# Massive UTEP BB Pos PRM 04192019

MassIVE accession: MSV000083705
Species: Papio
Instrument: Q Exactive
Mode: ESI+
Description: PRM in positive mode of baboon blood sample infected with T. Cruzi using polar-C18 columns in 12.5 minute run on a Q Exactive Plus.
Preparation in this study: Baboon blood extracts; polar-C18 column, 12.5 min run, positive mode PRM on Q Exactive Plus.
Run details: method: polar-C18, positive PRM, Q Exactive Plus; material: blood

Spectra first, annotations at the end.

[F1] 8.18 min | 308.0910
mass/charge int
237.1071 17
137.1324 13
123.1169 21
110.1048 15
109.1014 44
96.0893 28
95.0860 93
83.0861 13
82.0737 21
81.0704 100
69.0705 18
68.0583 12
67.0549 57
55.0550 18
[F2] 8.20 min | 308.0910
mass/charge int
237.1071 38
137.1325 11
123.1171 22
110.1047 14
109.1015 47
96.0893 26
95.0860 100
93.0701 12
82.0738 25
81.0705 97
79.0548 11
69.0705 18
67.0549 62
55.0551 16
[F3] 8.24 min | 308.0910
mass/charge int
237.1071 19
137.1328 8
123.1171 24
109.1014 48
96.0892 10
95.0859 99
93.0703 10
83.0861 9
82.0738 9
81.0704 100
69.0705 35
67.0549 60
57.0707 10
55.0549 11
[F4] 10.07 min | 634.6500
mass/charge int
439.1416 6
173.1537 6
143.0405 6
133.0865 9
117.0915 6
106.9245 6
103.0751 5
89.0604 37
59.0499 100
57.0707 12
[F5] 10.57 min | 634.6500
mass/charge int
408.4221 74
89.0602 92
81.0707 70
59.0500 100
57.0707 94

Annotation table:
F1 (308.0910): Level 4: C18H14NO4+.
Assigned peaks: 55.0550 C4H7+; 67.0549 C5H7+
F2 (308.0910): Formula only (level 4): ion C18H14NO4+; adduct uncertain.
Assigned peaks: 55.0551 C4H7+; 67.0549 C5H7+; 79.0548 C6H7+
F3 (308.0910): Formula only (level 4): ion C18H14NO4+; adduct uncertain.
Assigned peaks: 55.0549 C4H7+; 67.0549 C5H7+
F4 (634.6500): Formula only (level 4): ion C42H84NO2+; adduct uncertain.
Assigned peaks: 57.0707 C4H9+; 59.0499 C3H7O+; 103.0751 C5H11O2+; 117.0915 C6H13O2+; 173.1537 C10H21O2+
F5 (634.6500): Ion formula probably C42H84NO2+.
Assigned peaks: 57.0707 C4H9+; 59.0500 C3H7O+; 81.0707 C6H9+; 408.4221 C27H54NO+
